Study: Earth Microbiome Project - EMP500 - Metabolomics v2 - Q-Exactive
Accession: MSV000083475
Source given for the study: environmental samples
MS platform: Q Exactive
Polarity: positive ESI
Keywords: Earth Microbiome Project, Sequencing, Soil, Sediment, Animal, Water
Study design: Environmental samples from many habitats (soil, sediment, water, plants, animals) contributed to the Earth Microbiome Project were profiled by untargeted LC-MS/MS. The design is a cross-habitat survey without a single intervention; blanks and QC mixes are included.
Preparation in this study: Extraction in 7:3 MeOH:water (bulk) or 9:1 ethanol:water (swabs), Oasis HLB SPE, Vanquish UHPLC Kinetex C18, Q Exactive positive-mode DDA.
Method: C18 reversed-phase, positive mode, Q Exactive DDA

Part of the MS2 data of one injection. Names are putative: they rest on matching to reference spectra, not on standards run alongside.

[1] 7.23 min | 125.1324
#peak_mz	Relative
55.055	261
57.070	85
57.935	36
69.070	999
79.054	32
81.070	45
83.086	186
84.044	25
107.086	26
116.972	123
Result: Ion formula C9H17+; adduct and structure open.
Annotated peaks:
- m/z 83.086 C6H11+ loss of C3H6
- m/z 81.070 C6H9+ loss of C3H8
- m/z 69.070 C5H9+ loss of C4H8
- m/z 57.070 C4H9+ loss of C5H8
- m/z 55.055 C4H7+ loss of C5H10

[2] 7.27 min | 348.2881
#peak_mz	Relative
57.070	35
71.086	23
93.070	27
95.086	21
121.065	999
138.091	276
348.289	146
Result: Ion formula C22H38NO2+; adduct and structure open. Likely class: Phenols.
Annotated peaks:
- m/z 348.289 C22H38NO2+ (precursor)
- m/z 138.091 C8H12NO+
- m/z 121.065 C8H9O+

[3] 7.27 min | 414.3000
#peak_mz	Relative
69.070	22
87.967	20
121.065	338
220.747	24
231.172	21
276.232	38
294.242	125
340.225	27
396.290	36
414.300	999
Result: Best ion formula, uncertain: C26H40NO3+. Likely class: Phenols.
Annotated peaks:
- m/z 414.300 C26H40NO3+ (precursor)
- m/z 396.290 C26H38NO2+ loss of H2O
- m/z 294.242 C18H32NO2+ loss of C8H8O
- m/z 276.232 C18H30NO+ loss of C8H10O2
- m/z 121.065 C8H9O+
- m/z 69.070 C5H9+

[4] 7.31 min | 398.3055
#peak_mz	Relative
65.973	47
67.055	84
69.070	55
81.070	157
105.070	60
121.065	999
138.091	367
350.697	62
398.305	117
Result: Ion formula C26H40NO2+; adduct and structure open.
Annotated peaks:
- m/z 398.305 C26H40NO2+ (precursor)
- m/z 138.091 C8H12NO+
- m/z 121.065 C8H9O+
- m/z 105.070 C8H9+
- m/z 81.070 C6H9+
- m/z 69.070 C5H9+
- m/z 67.055 C5H7+

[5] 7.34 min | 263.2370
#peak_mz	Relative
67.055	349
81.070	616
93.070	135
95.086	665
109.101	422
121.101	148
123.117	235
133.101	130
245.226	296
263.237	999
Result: Ion formula C18H31O+; adduct and structure open. Likely class: Fatty Acyls.
Annotated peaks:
- m/z 263.237 C18H31O+ (precursor)
- m/z 245.226 C18H29+ loss of H2O
- m/z 133.101 C10H13+ loss of C8H18O
- m/z 123.117 C9H15+ loss of C9H16O
- m/z 121.101 C9H13+ loss of C9H18O
- m/z 109.101 C8H13+ loss of C10H18O
- m/z 95.086 C7H11+ loss of C11H20O
- m/z 93.070 C7H9+ loss of C11H22O
- m/z 81.070 C6H9+ loss of C12H22O
- m/z 67.055 C5H7+ loss of C13H24O

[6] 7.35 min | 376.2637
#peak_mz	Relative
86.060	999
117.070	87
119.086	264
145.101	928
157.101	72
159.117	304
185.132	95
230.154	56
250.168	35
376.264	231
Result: Best ion formula, uncertain: C26H34NO+.
Annotated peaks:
- m/z 376.264 C26H34NO+ (precursor)
- m/z 230.154 C15H20NO+ loss of C11H14
- m/z 185.132 C14H17+ loss of C12H17NO
- m/z 159.117 C12H15+
- m/z 157.101 C12H13+
- m/z 145.101 C11H13+
- m/z 119.086 C9H11+
- m/z 117.070 C9H9+
- m/z 86.060 C4H8NO+

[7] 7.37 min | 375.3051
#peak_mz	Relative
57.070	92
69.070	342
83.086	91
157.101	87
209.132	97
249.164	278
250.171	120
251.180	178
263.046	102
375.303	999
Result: Ion formula C28H39+; adduct and structure open.
Annotated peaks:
- m/z 375.303 C28H39+ (precursor)
- m/z 251.180 C19H23+ loss of C9H16
- m/z 250.171 C19H22+•
- m/z 249.164 C19H21+ loss of C9H18
- m/z 209.132 C16H17+ loss of C12H22
- m/z 157.101 C12H13+
- m/z 83.086 C6H11+
- m/z 69.070 C5H9+
- m/z 57.070 C4H9+

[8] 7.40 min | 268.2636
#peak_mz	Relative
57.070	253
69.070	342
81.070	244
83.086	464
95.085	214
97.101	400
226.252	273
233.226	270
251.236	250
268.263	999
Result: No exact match. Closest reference: FA 18:1 amide ([M+H]+ 282.2791), shifted by -14.0157 (-CH2). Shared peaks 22, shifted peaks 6. Ion C17H34NO+, neutral C17H33NO. Most simply one CH2 fewer (demethylated form or lower homolog), position undetermined. The link is tentative.
Annotated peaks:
- m/z 268.263 C17H34NO+ (precursor)
- m/z 251.236 C17H31O+ loss of NH3
- m/z 233.226 C17H29+ loss of H2O + NH3
- m/z 226.252 C15H32N+ loss of C2H2O
- m/z 97.101 C7H13+ loss of C10H21NO
- m/z 95.085 C7H11+ loss of C10H23NO
- m/z 83.086 C6H11+ loss of C11H23NO
- m/z 81.070 C6H9+ loss of C11H25NO
- m/z 69.070 C5H9+ loss of C12H25NO
- m/z 57.070 C4H9+

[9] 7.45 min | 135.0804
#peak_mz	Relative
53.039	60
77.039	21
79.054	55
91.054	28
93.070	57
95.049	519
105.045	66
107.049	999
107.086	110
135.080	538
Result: Ion formula C9H11O+; adduct and structure open. Likely class: Phenol ethers.
Annotated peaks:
- m/z 135.080 C9H11O+ (precursor)
- m/z 107.086 C8H11+ loss of CO
- m/z 107.049 C7H7O+ loss of C2H4
- m/z 95.049 C6H7O+ loss of C3H4
- m/z 93.070 C7H9+ loss of C2H2O
- m/z 79.054 C6H7+ loss of C3H4O
- m/z 53.039 C4H5+ loss of C5H6O

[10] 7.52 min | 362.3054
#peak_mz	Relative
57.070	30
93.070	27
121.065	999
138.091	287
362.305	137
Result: Ion formula C23H40NO2+; adduct and structure open. Likely class: Phenols.
Annotated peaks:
- m/z 362.305 C23H40NO2+ (precursor)
- m/z 138.091 C8H12NO+
- m/z 121.065 C8H9O+

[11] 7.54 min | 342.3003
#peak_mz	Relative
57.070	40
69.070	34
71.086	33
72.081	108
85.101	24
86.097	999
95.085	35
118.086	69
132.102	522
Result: Neutral formula C20H39NO3 ([M+H]+); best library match Leu-C14:0, SMILES CCCCCCCCCCCCCC(=O)NC(CC(C)C)C(=O)O. Chain isomers are possible.
Annotated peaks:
- m/z 132.102 C6H14NO2+
- m/z 95.085 C7H11+
- m/z 86.097 C5H12N+
- m/z 85.101 C6H13+
- m/z 71.086 C5H11+
- m/z 69.070 C5H9+
- m/z 57.070 C4H9+

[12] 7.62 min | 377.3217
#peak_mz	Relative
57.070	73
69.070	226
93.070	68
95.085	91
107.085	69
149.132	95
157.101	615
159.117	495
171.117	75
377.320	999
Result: Ion formula C28H41+; adduct and structure open.
Annotated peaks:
- m/z 377.320 C28H41+ (precursor)
- m/z 171.117 C13H15+
- m/z 159.117 C12H15+
- m/z 157.101 C12H13+
- m/z 149.132 C11H17+
- m/z 107.085 C8H11+
- m/z 95.085 C7H11+
- m/z 93.070 C7H9+
- m/z 69.070 C5H9+
- m/z 57.070 C4H9+
Possible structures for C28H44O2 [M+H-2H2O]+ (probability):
- CC1=C(C=CC2=CCCC3(C)C2CCC3C(C)C=CC(C)C(C)C)CC(O)CC1O, p=6%
- CC(C)C(C)C=CC(C)C1CCC2C3=C(CCC21C)C1(C)CCC(O)CC1(O)C=C3 (in silico), p=5%
- something else, p=89%

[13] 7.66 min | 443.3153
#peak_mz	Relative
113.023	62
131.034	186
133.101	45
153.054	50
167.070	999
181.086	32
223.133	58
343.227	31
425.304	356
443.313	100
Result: Ion formula C28H43O4+; adduct and structure open. Likely class: Prenol lipids.
Annotated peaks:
- m/z 443.313 C28H43O4+ (precursor)
- m/z 425.304 C28H41O3+ loss of H2O
- m/z 223.133 C13H19O3+
- m/z 167.070 C9H11O3+
- m/z 153.054 C8H9O3+
- m/z 133.101 C10H13+
- m/z 131.034 C5H7O4+
- m/z 113.023 C5H5O3+

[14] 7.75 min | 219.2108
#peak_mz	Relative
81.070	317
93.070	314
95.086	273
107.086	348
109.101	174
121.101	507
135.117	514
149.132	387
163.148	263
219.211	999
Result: Ion formula C16H27+; adduct and structure open.
Annotated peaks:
- m/z 219.211 C16H27+ (precursor)
- m/z 163.148 C12H19+ loss of C4H8
- m/z 149.132 C11H17+ loss of C5H10
- m/z 135.117 C10H15+ loss of C6H12
- m/z 121.101 C9H13+ loss of C7H14
- m/z 109.101 C8H13+ loss of C8H14
- m/z 107.086 C8H11+ loss of C8H16
- m/z 95.086 C7H11+ loss of C9H16
- m/z 93.070 C7H9+ loss of C9H18
- m/z 81.070 C6H9+ loss of C10H18

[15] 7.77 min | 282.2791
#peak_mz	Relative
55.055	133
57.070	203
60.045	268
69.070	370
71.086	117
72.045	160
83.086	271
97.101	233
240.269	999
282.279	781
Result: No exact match. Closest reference: N-(10-hydroxy-10-methylundecyl)acetamide, CC(=O)NCCCCCCCCCC(C)(C)O ([M+H-H2O]+ 226.2165), shifted by +56.0626 (+C4H8). (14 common, 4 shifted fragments) That gives C18H36NO+.
Annotated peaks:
- m/z 282.279 C18H36NO+ (precursor)
- m/z 240.269 C16H34N+ loss of C2H2O
- m/z 97.101 C7H13+ loss of C11H23NO
- m/z 83.086 C6H11+ loss of C12H25NO
- m/z 72.045 C3H6NO+
- m/z 71.086 C5H11+
- m/z 69.070 C5H9+
- m/z 60.045 C2H6NO+
- m/z 57.070 C4H9+
- m/z 55.055 C4H7+

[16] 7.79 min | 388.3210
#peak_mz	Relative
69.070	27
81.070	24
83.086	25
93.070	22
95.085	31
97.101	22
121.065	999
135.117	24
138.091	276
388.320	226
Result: Level 3: related to FA 18:1 amide of tyramine, with -CH2 (-14.0157 Da). 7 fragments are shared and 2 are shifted. Ion C25H42NO2+, neutral C25H41NO2. Suggests one CH2 fewer (demethylated form or lower homolog).
Annotated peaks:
- m/z 388.320 C25H42NO2+ (precursor)
- m/z 138.091 C8H12NO+
- m/z 135.117 C10H15+
- m/z 121.065 C8H9O+
- m/z 97.101 C7H13+
- m/z 95.085 C7H11+
- m/z 93.070 C7H9+
- m/z 83.086 C6H11+
- m/z 81.070 C6H9+
- m/z 69.070 C5H9+

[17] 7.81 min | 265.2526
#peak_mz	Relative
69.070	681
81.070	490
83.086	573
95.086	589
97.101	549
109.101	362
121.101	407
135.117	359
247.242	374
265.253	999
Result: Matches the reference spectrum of FA 18:1: C18H34O2, ion [M+H-H2O]+. Compound class: fatty acid.
Annotated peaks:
- m/z 265.253 C18H33O+ (precursor)
- m/z 247.242 C18H31+ loss of H2O
- m/z 135.117 C10H15+ loss of C8H18O
- m/z 121.101 C9H13+ loss of C9H20O
- m/z 109.101 C8H13+ loss of C10H20O
- m/z 97.101 C7H13+ loss of C11H20O
- m/z 95.086 C7H11+ loss of C11H22O
- m/z 83.086 C6H11+ loss of C12H22O
- m/z 81.070 C6H9+ loss of C12H24O
- m/z 69.070 C5H9+ loss of C13H24O

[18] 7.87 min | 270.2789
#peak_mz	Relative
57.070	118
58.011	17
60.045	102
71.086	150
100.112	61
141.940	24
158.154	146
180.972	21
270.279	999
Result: C17H36NO+; most likely C17H35NO as [M+H]+. No structure assigned.
Annotated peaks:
- m/z 270.279 C17H36NO+ (precursor)
- m/z 158.154 C9H20NO+ loss of C8H16
- m/z 100.112 C6H14N+ loss of C11H22O
- m/z 71.086 C5H11+ loss of C12H25NO
- m/z 60.045 C2H6NO+
- m/z 57.070 C4H9+
Possible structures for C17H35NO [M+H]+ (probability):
- N,N-bis(2-ethylhexyl)formamide, CCCCC(CC)CN(C=O)CC(CC)CCCC, p=28%
- N,N-dioctylformamide, CCCCCCCCN(C=O)CCCCCCCC, p=6%
- N-octylnonanamide, CCCCCCCCNC(=O)CCCCCCCC, p=4%
- something else, p=62%

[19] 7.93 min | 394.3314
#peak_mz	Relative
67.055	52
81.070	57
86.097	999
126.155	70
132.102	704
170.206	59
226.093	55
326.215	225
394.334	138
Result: C24H43NO3, seen as [M+H]+: FA 18:2 amide of leucine. Belongs to N-acyl amide.
Annotated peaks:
- m/z 394.334 C24H44NO3+ (precursor)
- m/z 132.102 C6H14NO2+
- m/z 86.097 C5H12N+
- m/z 81.070 C6H9+
- m/z 67.055 C5H7+

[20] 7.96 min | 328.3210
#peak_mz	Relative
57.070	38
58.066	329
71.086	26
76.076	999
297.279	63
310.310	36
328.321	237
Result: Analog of Thr-C17:0 (CCCCCCCCCCCCCCCCC(=O)NC(C(=O)O)C(C)O); mass difference -43.9898, -CO2. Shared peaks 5, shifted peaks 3. That gives C20H41NO2 ([M+H]+). Most simply a carboxyl group missing, position undetermined. Treat the relationship as a lead only.
Annotated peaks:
- m/z 328.321 C20H42NO2+ (precursor)
- m/z 310.310 C20H40NO+ loss of H2O
- m/z 76.076 C3H10NO+
- m/z 58.066 C3H8N+

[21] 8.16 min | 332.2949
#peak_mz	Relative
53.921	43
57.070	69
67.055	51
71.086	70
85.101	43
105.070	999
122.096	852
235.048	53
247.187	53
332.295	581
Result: C22H38NO+; most likely C22H37NO as [M+H]+. No structure assigned. Likely class: Fatty Acyls.
Annotated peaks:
- m/z 332.295 C22H38NO+ (precursor)
- m/z 122.096 C8H12N+
- m/z 105.070 C8H9+
- m/z 85.101 C6H13+
- m/z 71.086 C5H11+
- m/z 67.055 C5H7+
- m/z 57.070 C4H9+
Possible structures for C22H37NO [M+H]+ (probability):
- phenylethylamide 331, CCCCCCCCCCCCCC(=O)NCCc1ccccc1, p=30%
- something else, p=70%

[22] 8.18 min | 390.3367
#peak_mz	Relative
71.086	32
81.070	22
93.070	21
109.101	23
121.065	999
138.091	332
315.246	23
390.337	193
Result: C25H44NO2+; most likely C25H43NO2 as [M+H]+. No structure assigned. Likely class: Phenols.
Annotated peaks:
- m/z 390.337 C25H44NO2+ (precursor)
- m/z 138.091 C8H12NO+
- m/z 121.065 C8H9O+

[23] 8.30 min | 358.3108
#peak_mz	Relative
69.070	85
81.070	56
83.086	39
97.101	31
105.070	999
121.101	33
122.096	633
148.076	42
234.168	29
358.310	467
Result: C24H40NO+; most likely C24H39NO as [M+H]+. No structure assigned.
Annotated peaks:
- m/z 358.310 C24H40NO+ (precursor)
- m/z 148.076 C9H10NO+
- m/z 122.096 C8H12N+
- m/z 105.070 C8H9+
- m/z 81.070 C6H9+
- m/z 69.070 C5H9+

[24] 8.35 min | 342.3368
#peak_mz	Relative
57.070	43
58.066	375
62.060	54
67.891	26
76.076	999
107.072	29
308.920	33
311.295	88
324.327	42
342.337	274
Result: C21H44NO2+; most likely C21H43NO2 as [M+H]+. No structure assigned. Likely class: Fatty Acyls.
Annotated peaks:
- m/z 342.337 C21H44NO2+ (precursor)
- m/z 311.295 C20H39O2+ loss of CH5N
- m/z 76.076 C3H10NO+
- m/z 62.060 C2H8NO+
- m/z 58.066 C3H8N+
- m/z 57.070 C4H9+
Possible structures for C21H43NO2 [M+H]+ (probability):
- N-(2-hydroxypropyl)octadecanamide, CCCCCCCCCCCCCCCCCC(=O)NCC(C)O, p=48%
- something else, p=52%

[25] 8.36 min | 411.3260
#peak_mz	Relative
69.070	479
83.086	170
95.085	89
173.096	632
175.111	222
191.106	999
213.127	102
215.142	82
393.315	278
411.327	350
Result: Ion formula C28H43O2+; adduct and structure open. Likely class: Steroids and steroid derivatives.
Annotated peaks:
- m/z 411.327 C28H43O2+ (precursor)
- m/z 393.315 C28H41O+ loss of H2O
- m/z 213.127 C15H17O+ loss of C13H26O
- m/z 191.106 C12H15O2+
- m/z 175.111 C12H15O+
- m/z 173.096 C12H13O+
- m/z 95.085 C7H11+
- m/z 83.086 C6H11+
- m/z 69.070 C5H9+
Possible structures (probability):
- Ergosterol peroxide, CC(C)C(C)C=CC(C)C1CCC2C1(C)CCC1C23C=CC2(CC(O)CCC12C)OO3 as [M+H-H2O]+, p=26%
- C=C(CCC(C)C1CCC2C3=C(CCC21C)C1(C)CCC(O)CC1=CC3=O)C(C)C as [M+H]+ (in silico), p=12%
- something else, p=62%

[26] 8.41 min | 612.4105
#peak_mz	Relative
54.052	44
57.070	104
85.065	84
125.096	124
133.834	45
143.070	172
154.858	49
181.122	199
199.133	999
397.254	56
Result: C33H58NO9+; most likely C33H54O9 as [M+NH4]+. No structure assigned. Likely class: Macrolides and analogues.
Annotated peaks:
- m/z 199.133 C11H19O3+
- m/z 181.122 C11H17O2+
- m/z 143.070 C7H11O3+
- m/z 125.096 C8H13O+
- m/z 85.065 C5H9O+
- m/z 57.070 C4H9+
Possible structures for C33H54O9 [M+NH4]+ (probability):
- CCC1CC2CCC(O2)C(C)C(=O)OC(CC)CC2CCC(O2)C(C)C(=O)OC(CC)CC2CCC(O2)C(C)C(=O)O1 (in silico), p=16%
- something else, p=84%

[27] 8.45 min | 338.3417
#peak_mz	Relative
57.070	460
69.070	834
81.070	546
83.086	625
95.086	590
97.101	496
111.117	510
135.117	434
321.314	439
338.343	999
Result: [M+H]+ of C22H43NO. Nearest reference: FA 22:1 amide; the fit is partial. Compound class: fatty acid amide.
Annotated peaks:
- m/z 338.343 C22H44NO+ (precursor)
- m/z 135.117 C10H15+
- m/z 111.117 C8H15+
- m/z 97.101 C7H13+
- m/z 95.086 C7H11+
- m/z 83.086 C6H11+
- m/z 81.070 C6H9+
- m/z 69.070 C5H9+
- m/z 57.070 C4H9+

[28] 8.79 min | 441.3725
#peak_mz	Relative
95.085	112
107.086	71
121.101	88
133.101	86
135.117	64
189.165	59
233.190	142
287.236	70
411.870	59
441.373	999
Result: Ion formula C30H49O2+; adduct and structure open. Likely class: Prenol lipids.
Annotated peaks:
- m/z 441.373 C30H49O2+ (precursor)
- m/z 287.236 C20H31O+ loss of C10H18O
- m/z 233.190 C16H25O+
- m/z 189.165 C14H21+
- m/z 135.117 C10H15+
- m/z 133.101 C10H13+
- m/z 121.101 C9H13+
- m/z 107.086 C8H11+
- m/z 95.085 C7H11+
Possible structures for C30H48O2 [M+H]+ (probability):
- 11-oxo-beta-amyrin, CC1(C)CCC2(C)CCC3(C)C(=CC(=O)C4C5(C)CCC(O)C(C)(C)C5CCC43C)C2C1, p=25%
- 11-oxo-alpha-amyrin, CC1CCC2(C)CCC3(C)C(=CC(=O)C4C5(C)CCC(O)C(C)(C)C5CCC43C)C2C1C, p=14%
- CC1(CO)CCC2(C)CCC3(C)C(=C2C1)C=CC1C2(C)CCC(O)C(C)(C)C2CCC13C, p=6%
- C=C1C=C2C3CC(C)(C)CCC3(CO)CCC2C2(C)CCC3C(C)(C)C(O)CCC3(C)C12, p=5%
- Soyaspongenol C, CC1(C)C=CC2(C)CCC3(C)C(=CCC4C5(C)CCC(O)C(C)(CO)C5CCC43C)C2C1, p=3%
- something else, p=47%

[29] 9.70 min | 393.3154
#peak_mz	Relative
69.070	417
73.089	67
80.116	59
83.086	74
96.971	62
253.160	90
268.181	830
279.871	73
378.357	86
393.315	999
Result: Ion formula C28H41O+; adduct and structure open. Likely class: Steroids and steroid derivatives.
Annotated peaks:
- m/z 393.315 C28H41O+ (precursor)
- m/z 268.181 C19H24O+•
- m/z 83.086 C6H11+
- m/z 69.070 C5H9+
Possible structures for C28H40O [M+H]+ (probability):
- CC(C)C(C)C=CC(C)C1CC=C2C3=C(CCC21C)C1(C)CCC(=O)C=C1CC3 (in silico), p=10%
- something else, p=90%

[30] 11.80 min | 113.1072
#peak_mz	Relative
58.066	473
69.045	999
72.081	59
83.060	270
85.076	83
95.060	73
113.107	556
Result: C6H13N2+; most likely C6H12N2 as [M+H]+. No structure assigned. Likely class: Organonitrogen compounds.
Annotated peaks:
- m/z 113.107 C6H13N2+ (precursor)
- m/z 85.076 C4H9N2+ loss of C2H4
- m/z 83.060 C4H7N2+ loss of C2H6
- m/z 72.081 C4H10N+ loss of C2H3N
- m/z 69.045 C3H5N2+ loss of C3H8
- m/z 58.066 C3H8N+ loss of C3H5N
Possible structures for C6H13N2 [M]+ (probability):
- cyanomethyl-ethyl-dimethylazanium, CC[N+](C)(C)CC#N, p=15%
- something else, p=85%

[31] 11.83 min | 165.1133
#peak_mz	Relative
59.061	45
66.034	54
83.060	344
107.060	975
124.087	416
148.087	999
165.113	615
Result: Ion formula C8H13N4+; adduct and structure open.
Annotated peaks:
- m/z 165.113 C8H13N4+ (precursor)
- m/z 148.087 C8H10N3+ loss of NH3
- m/z 124.087 C6H10N3+ loss of C2H3N
- m/z 107.060 C6H7N2+ loss of C2H6N2
- m/z 83.060 C4H7N2+ loss of C4H6N2
- m/z 66.034 C4H4N+ loss of C4H9N3
- m/z 59.061 C2H7N2+ loss of C6H6N2
